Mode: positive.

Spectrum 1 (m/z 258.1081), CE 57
104.8992 / 7
109.0400 / 17 "C5H5N2O+ (C5H11NO4 lost)"
126.0661 / 100 "C5H8N3O+ (C5H8O4 lost)"
148.9892 / 5
149.9129 / 5
Call: The ion is C10H16N3O5+. Confidence 0.99. RT 7.0 min.
Chance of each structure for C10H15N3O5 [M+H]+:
- 0.11 5-Methylcytidine, Cc1cn(C2OC(CO)C(O)C2O)c(=O)nc1N
- 0.89 none of these

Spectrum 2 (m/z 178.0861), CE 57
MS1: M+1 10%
77.0386 / 5 "C6H5+ (C4H7NO2 lost)"
79.0544 / 2 "C6H7+ (C4H5NO2 lost)"
83.9758 / 1
88.0215 / 2
94.0650 / 1 "C6H8N+ (C4H4O2 lost)"
104.0494 / 2 "C7H6N+ (C3H6O2 lost)"
105.0737 / 1
106.0641 / 1
118.0645 / 1 "C8H8N+ (C2H4O2 lost)"
122.0600 / 1 "C7H8NO+ (C3H4O lost)"
124.0757 / 2 "C7H10NO+ (C3H2O lost)"
124.9641 / 1
132.0444 / 6 "C8H6NO+ (C2H6O lost)"
132.0810 / 2 "C9H10N+ (CH2O2 lost)"
133.1788 / 1
134.0963 / 2 "C9H12N+ (CO2 lost)"
150.0911 / 2 "C9H12NO+ (CO lost)"
168.0651 / 2
178.0861 / 100 "C10H12NO2+ precursor"
Call: The ion is C10H12NO2+. Confidence 0.95. RT 7.0 min.

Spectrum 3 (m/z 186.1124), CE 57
56.0495 / 6 "C3H6N+ (C6H10O3 lost)"
58.0653 / 4 "C3H8N+ (C6H8O3 lost)"
60.0444 / 3 "C2H6NO+ (C7H10O2 lost)"
65.0388 / 3 "C5H5+ (C4H11NO3 lost)"
67.0543 / 19 "C5H7+ (C4H9NO3 lost)"
71.0491 / 3 "C4H7O+ (C5H9NO2 lost)"
71.0731 / 10
74.0600 / 3 "C3H8NO+ (C6H8O2 lost)"
80.0492 / 2 "C5H6N+ (C4H10O3 lost)"
86.0964 / 32 "C5H12N+ (C4H4O3 lost)"
95.0488 / 6 "C6H7O+ (C3H9NO2 lost)"
96.0441 / 4 "C5H6NO+ (C4H10O2 lost)"
98.0601 / 3 "C5H8NO+ (C4H8O2 lost)"
100.9801 / 12
113.0596 / 2 "C6H9O2+ (C3H7NO lost)"
126.0546 / 4 "C6H8NO2+ (C3H8O lost)"
126.0913 / 19 "C7H12NO+ (C2H4O2 lost)"
126.9952 / 8
138.0547 / 6 "C7H8NO2+ (C2H8O lost)"
144.0653 / 7 "C6H10NO3+ (C3H6 lost)"
168.1022 / 12 "C9H14NO2+ (H2O lost)"
186.1123 / 100 "C9H16NO3+ precursor"
Call: The ion is C9H16NO3+. Confidence 0.98. RT 7.1 min.

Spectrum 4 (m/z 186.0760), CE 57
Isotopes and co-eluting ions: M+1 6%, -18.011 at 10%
53.0389 / 10 "C4H5+ (C4H7NO4 lost)"
56.0498 / 9 "C3H6N+ (C5H6O4 lost)"
60.0446 / 18 "C2H6NO+ (C6H6O3 lost)"
67.0543 / 17 "C5H7+ (C3H5NO4 lost)"
68.0496 / 10 "C4H6N+ (C4H6O4 lost)"
69.0338 / 13 "C4H5O+ (C4H7NO3 lost)"
70.0652 / 11 "C4H8N+ (C4H4O4 lost)"
80.0497 / 11 "C5H6N+ (C3H6O4 lost)"
81.0335 / 16 "C5H5O+ (C3H7NO3 lost)"
84.0444 / 16 "C4H6NO+ (C4H6O3 lost)"
95.0492 / 10 "C6H7O+ (C2H5NO3 lost)"
96.0445 / 55 "C5H6NO+ (C3H6O3 lost)"
97.0285 / 27 "C5H5O2+ (C3H7NO2 lost)"
98.0601 / 39 "C5H8NO+ (C3H4O3 lost)"
109.0286 / 10 "C6H5O2+ (C2H7NO2 lost)"
126.0550 / 59 "C6H8NO2+ (C2H4O2 lost)"
126.0917 / 24
138.0551 / 100 "C7H8NO2+ (CH4O2 lost)"
144.0656 / 93 "C6H10NO3+ (C2H2O lost)"
168.0657 / 12 "C8H10NO3+ (H2O lost)"
168.1019 / 10
186.0759 / 30 "C8H12NO4+ precursor"
Call: The ion is C8H12NO4+. May be an in-source fragment. Confidence 1.00. RT 7.2 min.

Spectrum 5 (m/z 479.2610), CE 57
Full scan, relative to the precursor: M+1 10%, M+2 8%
70.0652 / 50 "C4H8N+"
71.0605 / 21 "C3H7N2+"
72.0808 / 4 "C4H10N+"
91.0542 / 44 "C7H7+"
107.0487 / 5 "C7H7O+"
115.0865 / 9 "C5H11N2O+"
116.0708 / 11 "C5H10NO2+"
119.0490 / 11 "C8H7O+"
126.1025 / 4 "C6H12N3+"
133.0975 / 3 "C5H13N2O2+"
136.0757 / 65 "C8H10NO+"
172.1080 / 13 "C7H14N3O2+"
203.1508 / 6 "C8H19N4O2+"
220.1091 / 3
409.2097 / 6
448.2165 / 3
479.2610 / 100 "C22H35N6O6+ precursor"
Call: Likely formula C22H34N6O6 ([M+H]+, ion C22H35N6O6+). Confidence 0.98. RT 7.2 min.

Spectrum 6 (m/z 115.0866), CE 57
70.0652 / 100 "C4H8N+ (CH3NO lost)"
97.0760 / 4 "C5H9N2+ (H2O lost)"
115.0867 / 13 "C5H11N2O+ precursor"
Call: The ion is C5H11N2O+. Likely class: Carboxylic acids and derivatives. Confidence 1.00. RT 7.2 min.
Chance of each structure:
- 0.34 3-aminopiperidin-2-one, NC1CCCNC1=O as [M+H]+
- 0.28 Ornithine, NCCCC(N)C(=O)O as [M+H-H2O]+
- 0.07 prolinamide, NC(=O)C1CCCN1 as [M+H]+
- 0.31 none of these

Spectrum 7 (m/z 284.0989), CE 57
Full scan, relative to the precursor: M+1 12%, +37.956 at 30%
110.0350 / 5 "C4H4N3O+ (C6H10N2O4 lost)"
135.0303 / 6 "C5H3N4O+ (C5H11NO4 lost)"
152.0566 / 100 "C5H6N5O+ (C5H8O4 lost)"
153.0407 / 16 "C5H5N4O2+ (C5H9NO3 lost)"
Call: Likely formula C10H13N5O5 ([M+H]+, ion C10H14N5O5+). Confidence 1.00. RT 7.2 min.
Chance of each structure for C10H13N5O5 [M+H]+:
- 0.43 Guanosine, Nc1nc2c(ncn2C2OC(CO)C(O)C2O)c(=O)[nH]1
- 0.57 none of these

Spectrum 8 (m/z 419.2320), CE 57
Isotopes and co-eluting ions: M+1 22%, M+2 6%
55.0546 / 15 "C4H7+"
56.0497 / 16 "C3H6N+"
61.0108 / 25 "C2H5S+"
72.0808 / 65 "C4H10N+"
84.0808 / 37 "C5H10N+"
85.1009 / 3 "C6H13+"
98.0597 / 4 "C5H8NO+"
104.0528 / 16 "C4H10NS+"
129.1024 / 12 "C6H13N2O+"
130.0864 / 18 "C6H12NO2+"
146.0633 / 7 "C6H12NOS+"
147.1126 / 21 "C6H15N2O2+"
246.1812 / 11 "C11H24N3O3+ (C7H11NO2S lost)"
419.2319 / 100 "C18H35N4O5S+ precursor"
Call: Likely formula C18H34N4O5S ([M+H]+, ion C18H35N4O5S+). Likely class: Polypeptides. Confidence 0.98. RT 7.3 min.
Chance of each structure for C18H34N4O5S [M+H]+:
- 0.22 CSCCC(NC(C)=O)C(=O)NC(C(=O)NC(CCCCN)C(=O)O)C(C)C (in silico)
- 0.78 none of these

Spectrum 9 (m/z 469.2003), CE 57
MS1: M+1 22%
103.9929 / 7
144.0381 / 6
246.0949 / 100 "C8H17NNaO6+"
339.0215 / 6
Call: Likely formula C8H17NO6 ([2M+Na]+, ion C16H34N2NaO12+). Likely class: Organooxygen compounds. This ion alone may not settle the call. Confidence 0.90. RT 7.3 min.

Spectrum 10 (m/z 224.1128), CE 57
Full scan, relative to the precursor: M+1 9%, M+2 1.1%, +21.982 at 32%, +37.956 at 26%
55.0180 / 8 "C3H3O+ (C5H15NO5 lost)"
56.0498 / 15 "C3H6N+ (C5H12O6 lost)"
60.0446 / 54 "C2H6NO+ (C6H12O5 lost)"
69.0335 / 11 "C4H5O+ (C4H13NO5 lost)"
80.0494 / 6 "C5H6N+ (C3H12O6 lost)"
81.0335 / 7 "C5H5O+ (C3H13NO5 lost)"
82.0653 / 8 "C5H8N+ (C3H10O6 lost)"
83.0491 / 12 "C5H7O+ (C3H11NO5 lost)"
84.0444 / 9 "C4H6NO+ (C4H12O5 lost)"
102.0549 / 5 "C4H8NO2+ (C4H10O4 lost)"
110.0601 / 12 "C6H8NO+ (C2H10O5 lost)"
111.0441 / 18 "C6H7O2+ (C2H11NO4 lost)"
114.0550 / 11 "C5H8NO2+ (C3H10O4 lost)"
128.0710 / 11 "C6H10NO2+ (C2H8O4 lost)"
129.0546 / 12 "C6H9O3+ (C2H9NO3 lost)"
146.0812 / 18 "C6H12NO3+ (C2H6O3 lost)"
164.0917 / 15 "C6H14NO4+ (C2H4O2 lost)"
170.0812 / 6 "C8H12NO3+ (3 H2O lost)"
182.1024 / 17 "C6H16NO5+ (C2H2O lost)"
188.0913 / 24 "C8H14NO4+ (2 H2O lost)"
206.1023 / 100 "C8H16NO5+ (H2O lost)"
224.1127 / 58 "C8H18NO6+ precursor"
Call: Likely formula C8H17NO6 ([M+H]+, ion C8H18NO6+). Likely class: Organooxygen compounds. Confidence 1.00. RT 7.3 min.
Chance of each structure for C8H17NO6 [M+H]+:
- 0.45 N-(1,3,4,5,6-pentahydroxyhexan-2-yl)acetamide, CC(=O)NC(CO)C(O)C(O)C(O)CO
- 0.10 N-[(2S,3R,4R,5R)-2,3,4,5,6-pentahydroxyhexyl]acetamide, CC(=O)NCC(O)C(O)C(O)C(O)CO
- 0.04 CC(=O)NC(CO)C(O)C(CO)OCO
- 0.41 none of these

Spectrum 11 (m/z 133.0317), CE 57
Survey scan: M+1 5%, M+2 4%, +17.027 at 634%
57.0339 / 4 "C3H5O+ (C2H4OS lost)"
58.9952 / 19 "C2H3S+ (C3H6O2 lost)"
61.0108 / 82 "C2H5S+ (C3H4O2 lost)"
70.9951 / 5 "C3H3S+ (C2H6O2 lost)"
72.0028 / 17
77.0056 / 7 "C2H5OS+ (C3H4O lost)"
85.0111 / 5 "C4H5S+ (CH4O2 lost)"
85.0284 / 13 "C4H5O2+ (CH4S lost)"
87.0263 / 100 "C4H7S+ (CH2O2 lost)"
133.0316 / 40 "C5H9O2S+ precursor"
Call: The ion is C5H9O2S+. Confidence 1.00. RT 7.3 min.

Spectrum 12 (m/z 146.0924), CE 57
60.0810 / 49 "C3H10N+ (C2H2N2O2 lost)"
87.0441 / 100 "C4H7O2+ (CH5N3 lost)"
Call: The ion is C5H12N3O2+. Confidence 1.00. RT 7.4 min.
Chance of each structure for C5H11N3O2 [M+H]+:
- 0.26 4-guanidinobutanoic acid, NC(N)=NCCCC(=O)O
- 0.74 none of these

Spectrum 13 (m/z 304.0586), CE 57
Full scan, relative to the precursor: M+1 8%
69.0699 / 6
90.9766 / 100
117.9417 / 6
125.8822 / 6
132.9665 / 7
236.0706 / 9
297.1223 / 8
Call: Unknown. RT 7.7 min.

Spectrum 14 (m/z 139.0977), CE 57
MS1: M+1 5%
54.0341 / 14 "C3H4N+ (C3H7N3 lost)"
81.0447 / 100 "C4H5N2+ (C2H6N2 lost)"
122.0712 / 42 "C6H8N3+ (NH3 lost)"
139.0978 / 44 "C6H11N4+ precursor"
Call: The ion is C6H11N4+. Likely class: Diazines. Confidence 1.00. RT 7.7 min.

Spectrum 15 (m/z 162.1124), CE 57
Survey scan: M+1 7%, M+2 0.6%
57.0337 / 3 "C3H5O+ (C4H11NO2 lost)"
58.0653 / 4 "C3H8N+ (C4H8O3 lost)"
59.0730 / 2
60.0810 / 25 "C3H10N+ (C4H6O3 lost)"
85.0285 / 12 "C4H5O2+ (C3H11NO lost)"
102.0914 / 11 "C5H12NO+ (C2H4O2 lost)"
103.0390 / 27 "C4H7O3+ (C3H9N lost)"
162.1124 / 100 "C7H16NO3+ precursor"
Call: The ion is C7H16NO3+. Confidence 1.00. RT 7.8 min.

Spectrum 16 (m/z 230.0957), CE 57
60.0807 / 35 "C3H10N+ (C6H6N2O2S lost)"
68.0495 / 14 "C4H6N+ (C5H10N2O2S lost)"
69.0569 / 14
70.0649 / 43 "C4H8N+ (C5H8N2O2S lost)"
71.0683 / 15
95.0486 / 16 "C6H7O+ (C3H9N3OS lost)"
107.0571 / 12
127.0324 / 100 "C5H7N2S+ (C4H9NO2 lost)"
143.0891 / 18 "C8H15S+ (CHN3O2 lost)"
162.0498 / 42
162.8663 / 13
174.8138 / 13
186.1062 / 57 "C8H16N3S+ (CO2 lost)"
230.0951 / 39 "C9H16N3O2S+ precursor"
Call: The ion is C9H16N3O2S+. Confidence 1.00. RT 7.9 min.

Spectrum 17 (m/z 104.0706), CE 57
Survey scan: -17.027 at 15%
58.0653 / 14 "C3H8N+ (CH2O2 lost)"
60.0809 / 5 "C3H10N+ (CO2 lost)"
62.9292 / 5
69.0335 / 28 "C4H5O+ (H2O + NH3 lost)"
86.0602 / 21 "C4H8NO+ (H2O lost)"
87.0441 / 100 "C4H7O2+ (NH3 lost)"
104.0705 / 6 "C4H10NO2+ precursor"
Call: The ion is C4H10NO2+. Confidence 1.00. RT 7.9 min.

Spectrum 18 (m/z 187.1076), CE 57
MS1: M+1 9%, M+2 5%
70.0652 / 100 "C4H8N+ (C4H7NO3 lost)"
125.0211 / 7
187.1079 / 19 "C8H15N2O3+ precursor"
Call: The ion is C8H15N2O3+. Confidence 0.99. RT 7.9 min.

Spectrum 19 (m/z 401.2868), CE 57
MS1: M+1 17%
60.0557 / 5
70.0652 / 23 "C4H8N+"
72.0808 / 2 "C4H10N+"
86.0965 / 37 "C5H12N+"
87.0787 / 2
89.9281 / 3
116.0706 / 7 "C5H10NO2+"
158.0921 / 5 "C6H12N3O2+"
175.1186 / 14 "C6H15N4O2+"
351.7450 / 2
368.9529 / 2
401.2868 / 100 "C18H37N6O4+ precursor"
Call: [M+H]+ of C18H36N6O4: isoleucylleucylarginine, CCC(C)C(N)C(=O)NC(CC(C)C)C(=O)NC(CCCN=C(N)N)C(=O)O, or an isomer much like it. Confidence 0.95. RT 8.0 min.
Chance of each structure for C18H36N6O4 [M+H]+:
- 0.30 leucylleucylarginine, CC(C)CC(N)C(=O)NC(CC(C)C)C(=O)NC(CCCN=C(N)N)C(=O)O
- 0.04 isoleucylleucylarginine, CCC(C)C(N)C(=O)NC(CC(C)C)C(=O)NC(CCCN=C(N)N)C(=O)O
- 0.03 leucylisoleucylarginine, CCC(C)C(NC(=O)C(N)CC(C)C)C(=O)NC(CCCN=C(N)N)C(=O)O
- 0.63 none of these

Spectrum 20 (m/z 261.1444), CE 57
56.0496 / 9 "C3H6N+"
69.0699 / 10
84.0444 / 32 "C4H6NO+ (C7H15NO4 lost)"
84.0807 / 8
86.0964 / 100 "C5H12N+ (C6H9NO5 lost)"
87.0999 / 5
97.0760 / 5
100.0755 / 9
112.0993 / 5
130.0495 / 8 "C5H8NO3+ (C6H13NO2 lost)"
131.0532 / 4
132.1023 / 19 "C6H14NO2+ (C5H7NO3 lost)"
147.0760 / 7
148.0601 / 10
157.1337 / 23
215.1379 / 5
261.1433 / 31 "C11H21N2O5+ precursor"
Call: Level 3: C11H20N2O5 | [M+H]+ | gamma-Glutamylleucine or isomer | CC(C)CC(NC(=O)CCC(N)C(=O)O)C(=O)O Could also be Leu-Glu (CC(C)CC(N)C(=O)NC(CCC(=O)O)C(=O)O). RT 8.0 min.

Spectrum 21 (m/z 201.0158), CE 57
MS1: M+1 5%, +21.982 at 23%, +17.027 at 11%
61.0286 / 5 "C2H5O2+ (C2H5O5P lost)"
62.9819 / 5
71.0129 / 6 "C3H3O2+ (CH7O5P lost)"
98.9842 / 100 "H4O4P+ (C4H6O3 lost)"
103.0390 / 48 "C4H7O3+ (H3PO4 lost)"
140.9944 / 17 "C2H6O5P+ (C2H4O2 lost)"
Call: Likely formula C4H9O7P ([M+H]+, ion C4H10O7P+). Confidence 0.99. RT 8.0 min.
Chance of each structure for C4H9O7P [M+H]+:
- 0.20 COC(=O)C(O)COP(=O)(O)O (in silico)
- 0.08 Erythrose 4-phosphate, O=CC(O)C(O)COP(=O)(O)O
- 0.72 none of these

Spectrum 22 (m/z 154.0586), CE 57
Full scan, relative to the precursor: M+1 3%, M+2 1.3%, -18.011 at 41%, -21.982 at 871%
136.0482 / 100 "C4H7N3NaO+ (H2O lost)"
154.0592 / 5 "C4H9N3NaO2+ precursor"
Call: The ion is C4H9N3NaO2+. Likely class: Carboxylic acids and derivatives. Confidence 1.00. RT 8.0 min.
Chance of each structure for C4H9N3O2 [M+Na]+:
- 0.11 Creatine, CN(CC(=O)O)C(=N)N
- 0.03 3-Guanidinopropionic acid, NC(N)=NCCC(=O)O
- 0.86 none of these

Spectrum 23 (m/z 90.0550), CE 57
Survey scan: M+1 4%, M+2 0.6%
61.0286 / 10 "C2H5O2+ (CH3N lost)"
72.0444 / 40 "C3H6NO+ (H2O lost)"
73.0288 / 4 "C3H5O2+ (NH3 lost)"
90.0550 / 100 "C3H8NO2+ precursor"
Call: The ion is C3H8NO2+. May be an in-source fragment. Confidence 1.00. RT 8.0 min.

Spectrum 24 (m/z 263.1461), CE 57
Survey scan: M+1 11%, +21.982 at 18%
90.0550 / 26 "C3H8NO2+ (C5H11N5O2 lost)"
132.0768 / 100 "C4H10N3O2+ (C4H9N3O2 lost)"
164.9295 / 5
Call: The ion is C8H19N6O4+. Confidence 0.96. RT 8.1 min.

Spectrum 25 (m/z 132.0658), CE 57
87.0554 / 5
90.0550 / 100 "C3H8NO2+ (C2H2O lost)"
Call: Likely formula C5H9NO3 ([M+H]+, ion C5H10NO3+). Confidence 0.99. RT 8.1 min.
Chance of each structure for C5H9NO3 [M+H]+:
- 0.28 N-acetylalanine, CC(=O)NC(C)C(=O)O
- 0.72 none of these

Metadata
Species: Homo sapiens; Rickettsia parkeri
Instrument: Thermo Q Exactive HF hybrid Orbitrap
Treatment: Rickettsia parkeri infection
Material: A549 cells
Strain: A549
Time: 4 days
Sample metadata: genotype: Rickettsia parkeri & human
Title: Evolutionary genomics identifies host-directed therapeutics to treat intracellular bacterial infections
